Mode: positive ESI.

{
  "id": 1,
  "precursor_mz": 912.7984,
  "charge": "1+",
  "peaks": [[591.5339, 100, "C38H71O4+"], [327.2895, 22, "C20H39O3+"], [269.2263, 23, "C20H29+"], [203.1791, 53, "C15H23+"], [133.1011, 24, "C10H13+"], [121.1012, 23, "C9H13+"], [119.0855, 24, "C9H11+"], [109.1012, 22, "C8H13+"], [95.0856, 38, "C7H11+"], [91.0543, 22, "C7H7+"]]
}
Level 3: TG 55:5 | C58H102O6 | [M+NH4]+. RT = 4259 s

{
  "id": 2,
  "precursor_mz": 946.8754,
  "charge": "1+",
  "peaks": [[673.6125, 23, "C44H81O4+"], [647.5970, 100, "C42H79O4+"], [645.5817, 21, "C42H77O4+"], [619.5652, 13, "C40H75O4+"], [603.5347, 34, "C39H71O4+"], [577.5188, 20, "C37H69O4+"], [265.2528, 17, "C18H33O+"], [109.1013, 19, "C8H13+"], [97.1013, 14, "C7H13+"], [95.0857, 27, "C7H11+"]]
}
triacylglycerol; TG 57:2; C60H112O6; [M+NH4]+. RT = 4382 s

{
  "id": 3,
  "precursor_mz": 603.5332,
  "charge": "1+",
  "peaks": [[603.5342, 100, "precursor"], [265.2530, 17, "C18H33O+"], [263.2371, 13, "C18H31O+"], [149.1327, 12, "C11H17+"], [135.1171, 20, "C10H15+"], [123.1170, 19, "C9H15+"], [121.1014, 22, "C9H13+"], [109.1014, 34, "C8H13+"], [97.1014, 21, "C7H13+"], [95.0858, 50, "C7H11+"]]
}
Ion formula C39H71O4+; adduct and structure open. RT = 4299 s

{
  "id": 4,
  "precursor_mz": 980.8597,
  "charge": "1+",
  "peaks": [[683.5978, 55, "C45H79O4+"], [681.5815, 100, "C45H77O4+"], [603.5346, 56, "C39H71O4+"], [343.2997, 25, "C24H39O+"], [265.2528, 25, "C18H33O+"], [135.1170, 32, "C10H15+"], [123.1170, 23, "C9H15+"], [121.1014, 38, "C9H13+"], [109.1013, 39, "C8H13+"], [95.0857, 64, "C7H11+"]]
}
Level 3: TG 60:6 | C63H110O6 | [M+NH4]+. RT = 4305 s

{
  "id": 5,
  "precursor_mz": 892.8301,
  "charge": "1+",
  "peaks": [[620.5691, 30], [594.5533, 40], [592.5386, 31], [135.1169, 23, "C10H15+"], [123.1169, 31, "C9H15+"], [121.1013, 28, "C9H13+"], [111.1170, 24, "C8H15+"], [109.1013, 70, "C8H13+"], [97.1013, 43, "C7H13+"], [95.0856, 100, "C7H11+"]]
}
Level 3: TG 53:1 | C56H106O6 | [M+NH4]+. Only the total of carbons and double bonds is known. RT = 4339 s

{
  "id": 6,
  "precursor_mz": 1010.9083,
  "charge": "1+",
  "peaks": [[713.6434, 93, "C47H85O4+"], [711.6275, 100, "C47H83O4+"], [687.6283, 56, "C45H83O4+"], [627.5339, 58, "C41H71O4+"], [601.5178, 47, "C39H69O4+"], [135.1169, 42, "C10H15+"], [121.1012, 41, "C9H13+"], [109.1012, 56, "C8H13+"], [97.1012, 36, "C7H13+"], [95.0856, 86, "C7H11+"]]
}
[M+NH4]+ of TG 62:5, C65H116O6 (rule-based lipid annotation). Only the total of carbons and double bonds is known. RT = 4373 s

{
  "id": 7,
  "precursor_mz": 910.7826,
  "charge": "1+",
  "peaks": [[910.7859, 100, "precursor"], [628.5313, 12, "C40H70NO4+"], [627.5249, 12], [589.5193, 22, "C38H69O4+"], [203.1791, 12, "C15H23+"], [184.0732, 20], [121.1014, 14, "C9H13+"], [119.0855, 11, "C9H11+"], [109.1010, 13, "C8H13+"], [95.0856, 21, "C7H11+"]]
}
Precursor ion composition C58H104NO6+; no structure assigned. RT = 4223 s

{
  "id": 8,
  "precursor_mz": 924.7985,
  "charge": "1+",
  "peaks": [[651.5342, 100, "C43H71O4+"], [627.5341, 61, "C41H71O4+"], [625.5185, 87, "C41H69O4+"], [603.5343, 75, "C39H71O4+"], [577.5186, 67, "C37H69O4+"], [575.5034, 73, "C37H67O4+"], [339.2895, 51, "C21H39O3+"], [121.1013, 51, "C9H13+"], [109.1013, 54, "C8H13+"], [95.0856, 81, "C7H11+"]]
}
Lipid: TG 56:6 (C59H102O6, [M+NH4]+). RT = 4231 s

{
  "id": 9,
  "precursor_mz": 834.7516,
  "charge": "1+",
  "peaks": [[589.5179, 35, "C38H69O4+"], [575.5032, 84, "C37H67O4+"], [563.5026, 100, "C36H67O4+"], [561.4873, 96, "C36H65O4+"], [549.4874, 76, "C35H65O4+"], [537.4869, 61, "C34H65O4+"], [535.4717, 76, "C34H63O4+"], [184.0731, 21], [109.1012, 33, "C8H13+"], [95.0856, 45, "C7H11+"]]
}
[M+NH4]+ of TG 49:2, C52H96O6 (rule-based lipid annotation). RT = 4207 s

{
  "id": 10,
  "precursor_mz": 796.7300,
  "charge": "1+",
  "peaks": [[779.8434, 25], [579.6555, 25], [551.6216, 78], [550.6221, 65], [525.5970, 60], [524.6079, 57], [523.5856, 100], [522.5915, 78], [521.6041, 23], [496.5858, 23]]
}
Unassigned. RT = 4184 s

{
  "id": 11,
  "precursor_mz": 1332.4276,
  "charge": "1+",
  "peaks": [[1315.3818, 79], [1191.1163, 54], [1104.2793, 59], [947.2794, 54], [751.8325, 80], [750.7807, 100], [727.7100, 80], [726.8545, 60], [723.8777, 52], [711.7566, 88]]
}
No annotation. RT = 4224 s

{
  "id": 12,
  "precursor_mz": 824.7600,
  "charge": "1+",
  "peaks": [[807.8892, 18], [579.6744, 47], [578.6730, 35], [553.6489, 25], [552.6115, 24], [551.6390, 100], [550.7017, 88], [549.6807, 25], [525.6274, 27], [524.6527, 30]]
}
Unknown. RT = 4225 s

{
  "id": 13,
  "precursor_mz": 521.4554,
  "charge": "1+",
  "peaks": [[521.4556, 100, "precursor"], [149.1326, 18, "C11H17+"], [137.1326, 18, "C10H17+"], [135.1170, 42, "C10H15+"], [123.1170, 35, "C9H15+"], [121.1014, 44, "C9H13+"], [111.1171, 20, "C8H15+"], [109.1014, 69, "C8H13+"], [97.1014, 40, "C7H13+"], [95.0857, 98, "C7H11+"]]
}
Ion formula C33H61O4+; adduct and structure open. Class: Glycerolipids. RT = 4185 s

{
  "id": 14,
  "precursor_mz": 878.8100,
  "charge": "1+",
  "peaks": [[605.5493, 100, "C39H73O4+"], [604.5374, 11], [579.5325, 97, "C37H71O4+"], [578.5221, 19], [577.5181, 99, "C37H69O4+"], [265.2527, 18, "C18H33O+"], [123.1169, 11, "C9H15+"], [109.1012, 18, "C8H13+"], [97.1013, 14, "C7H13+"], [95.0856, 27, "C7H11+"]]
}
Likely formula C55H104O6 ([M+NH4]+, ion C55H108NO6+). Class: Glycerolipids. RT = 4361 s

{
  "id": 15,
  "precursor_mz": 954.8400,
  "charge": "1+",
  "peaks": [[657.5729, 34], [655.5577, 100], [654.5534, 70], [605.5416, 43], [604.5386, 50], [135.1171, 42, "C10H15+"], [121.1014, 52, "C9H13+"], [109.1013, 56, "C8H13+"], [95.0857, 81, "C7H11+"], [93.0700, 33, "C7H9+"]]
}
Precursor ion composition C61H112NO6+; no structure assigned. RT = 4265 s

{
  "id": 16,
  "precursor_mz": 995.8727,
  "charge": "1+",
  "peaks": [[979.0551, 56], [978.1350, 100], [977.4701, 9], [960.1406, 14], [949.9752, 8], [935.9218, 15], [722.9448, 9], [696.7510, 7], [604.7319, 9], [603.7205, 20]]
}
Unassigned. RT = 4313 s

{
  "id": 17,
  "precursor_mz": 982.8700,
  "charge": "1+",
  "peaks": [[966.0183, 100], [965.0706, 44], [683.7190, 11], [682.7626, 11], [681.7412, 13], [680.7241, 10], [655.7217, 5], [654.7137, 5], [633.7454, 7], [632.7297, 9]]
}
Unassigned. RT = 4314 s

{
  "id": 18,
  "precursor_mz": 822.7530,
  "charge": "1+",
  "peaks": [[577.5181, 36, "C37H69O4+"], [551.5026, 38, "C35H67O4+"], [549.4872, 100, "C35H65O4+"], [523.4713, 30, "C33H63O4+"], [265.2521, 6, "C18H33O+"], [239.2369, 10, "C16H31O+"], [123.1169, 7, "C9H15+"], [109.1012, 9, "C8H13+"], [97.1012, 7, "C7H13+"], [95.0856, 15, "C7H11+"]]
}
[M+NH4]+ of TG 48:1, C51H96O6 (rule-based lipid annotation). RT = 4236 s

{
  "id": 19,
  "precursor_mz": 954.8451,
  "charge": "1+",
  "peaks": [[655.5654, 30, "C43H75O4+"], [653.5503, 59, "C43H73O4+"], [633.5812, 100, "C41H77O4+"], [341.3054, 31, "C21H41O3+"], [203.1793, 57, "C15H23+"], [133.1013, 32, "C10H13+"], [121.1013, 31, "C9H13+"], [119.0857, 36, "C9H11+"], [109.1013, 43, "C8H13+"], [95.0857, 52, "C7H11+"]]
}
Level 3: TG 58:5 | C61H108O6 | [M+NH4]+. Only the total of carbons and double bonds is known. RT = 4326 s

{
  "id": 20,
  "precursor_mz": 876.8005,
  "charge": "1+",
  "peaks": [[603.5343, 100, "C39H71O4+"], [579.5345, 59, "C37H71O4+"], [577.5189, 78, "C37H69O4+"], [575.5037, 68, "C37H67O4+"], [265.2526, 14, "C18H33O+"], [263.2372, 11, "C18H31O+"], [123.1171, 13, "C9H15+"], [109.1014, 20, "C8H13+"], [97.1013, 11, "C7H13+"], [95.0857, 24, "C7H11+"]]
}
triacylglycerol; TG 52:2; C55H102O6; [M+NH4]+. RT = 4293 s

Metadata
Organism or sample type: Mus musculus; MERS coronavirus
MS platform: LTQ Orbitrap Velos
Preparation in this study: MPLEx chloroform/methanol extraction of lung homogenate; lipid (organic) phase analysed by LC-MS/MS on an LTQ Orbitrap Velos, positive mode, HSS T3 column.
This injection: strain: C57BL/6J-hDPP4; dose: 5x10^4 pfu; material: lung; method: lipidomics LC-MS/MS positive mode, LTQ Orbitrap Velos, HSS T3; time: day 2; treatment: icMERS-CoV MA1 infection, 5x10^4 pfu
Dataset: Mouse lung lipidome response to an icMERS coronavirus MM001
Tags: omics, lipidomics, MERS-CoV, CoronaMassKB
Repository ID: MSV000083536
